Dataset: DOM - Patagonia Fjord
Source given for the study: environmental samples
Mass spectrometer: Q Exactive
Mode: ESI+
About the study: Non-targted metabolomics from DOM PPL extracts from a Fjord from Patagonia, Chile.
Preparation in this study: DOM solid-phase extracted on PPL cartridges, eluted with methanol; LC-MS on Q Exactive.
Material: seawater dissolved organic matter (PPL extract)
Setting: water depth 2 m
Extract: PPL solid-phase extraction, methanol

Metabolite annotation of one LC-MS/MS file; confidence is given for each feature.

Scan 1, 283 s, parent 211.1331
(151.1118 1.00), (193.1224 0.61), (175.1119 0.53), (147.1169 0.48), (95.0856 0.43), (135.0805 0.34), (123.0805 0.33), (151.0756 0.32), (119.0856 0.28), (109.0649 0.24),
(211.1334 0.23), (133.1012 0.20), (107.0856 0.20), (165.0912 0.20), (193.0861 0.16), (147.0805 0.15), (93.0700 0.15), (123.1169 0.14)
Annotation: The ion is C12H19O3+.
Assigned peaks: 93.0700 C7H9+; 95.0856 C7H11+; 107.0856 C8H11+; 109.0649 C7H9O+; 119.0856 C9H11+; 123.1169 C9H15+; 133.1012 C10H13+; 135.0805 C9H11O+; 147.0805 C10H11O+; 147.1169 C11H15+; 151.0756 C9H11O2+; 151.1118 C10H15O+; 165.0912 C10H13O2+; 175.1119 C12H15O+; 193.1224 C12H17O2+; 211.1334 C12H19O3+ (precursor)

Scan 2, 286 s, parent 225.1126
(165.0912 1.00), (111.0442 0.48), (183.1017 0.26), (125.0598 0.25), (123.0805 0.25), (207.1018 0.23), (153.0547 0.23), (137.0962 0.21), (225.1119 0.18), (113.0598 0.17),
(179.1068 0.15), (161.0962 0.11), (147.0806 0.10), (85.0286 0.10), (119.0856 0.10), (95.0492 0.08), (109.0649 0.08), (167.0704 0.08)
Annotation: The ion is C12H17O4+.
Assigned peaks: 85.0286 C4H5O2+; 95.0492 C6H7O+; 109.0649 C7H9O+; 111.0442 C6H7O2+; 113.0598 C6H9O2+; 119.0856 C9H11+; 125.0598 C7H9O2+; 137.0962 C9H13O+; 147.0806 C10H11O+; 153.0547 C8H9O3+; 161.0962 C11H13O+; 165.0912 C10H13O2+; 167.0704 C9H11O3+; 179.1068 C11H15O2+; 183.1017 C10H15O3+; 207.1018 C12H15O3+; 225.1119 C12H17O4+ (precursor)

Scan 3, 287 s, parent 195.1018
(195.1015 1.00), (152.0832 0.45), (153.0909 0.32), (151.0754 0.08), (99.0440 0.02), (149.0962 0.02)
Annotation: The ion is C11H15O3+.
Assigned peaks: 99.0440 C5H7O2+; 151.0754 C9H11O2+; 152.0832 C9H12O2+•; 153.0909 C9H13O2+; 195.1015 C11H15O3+ (precursor)

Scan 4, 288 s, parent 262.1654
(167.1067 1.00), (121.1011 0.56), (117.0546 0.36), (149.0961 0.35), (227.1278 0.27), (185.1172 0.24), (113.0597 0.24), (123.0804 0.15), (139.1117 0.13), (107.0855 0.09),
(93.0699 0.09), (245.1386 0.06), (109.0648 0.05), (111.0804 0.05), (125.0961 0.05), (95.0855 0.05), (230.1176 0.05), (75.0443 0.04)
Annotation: Likely formula C12H20O5 ([M+NH4]+, ion C12H24NO5+).
Assigned peaks: 75.0443 C3H7O2+; 93.0699 C7H9+; 95.0855 C7H11+; 107.0855 C8H11+; 109.0648 C7H9O+; 111.0804 C7H11O+; 113.0597 C6H9O2+; 117.0546 C5H9O3+; 125.0961 C8H13O+; 139.1117 C9H15O+; 149.0961 C10H13O+; 167.1067 C10H15O2+; 185.1172 C10H17O3+; 227.1278 C12H19O4+; 245.1386 C12H21O5+

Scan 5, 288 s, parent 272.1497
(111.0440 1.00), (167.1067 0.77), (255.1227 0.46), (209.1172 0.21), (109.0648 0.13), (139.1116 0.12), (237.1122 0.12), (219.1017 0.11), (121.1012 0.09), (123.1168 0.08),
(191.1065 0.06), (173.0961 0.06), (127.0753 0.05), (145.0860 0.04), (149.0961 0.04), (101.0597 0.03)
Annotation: Likely formula C13H18O5 ([M+NH4]+, ion C13H22NO5+).
Assigned peaks: 109.0648 C7H9O+; 111.0440 C6H7O2+; 123.1168 C9H15+; 127.0753 C7H11O2+; 139.1116 C9H15O+; 145.0860 C7H13O3+; 149.0961 C10H13O+; 167.1067 C10H15O2+; 173.0961 C12H13O+; 191.1065 C12H15O2+; 209.1172 C12H17O3+; 219.1017 C13H15O3+; 237.1122 C13H17O4+; 255.1227 C13H19O5+
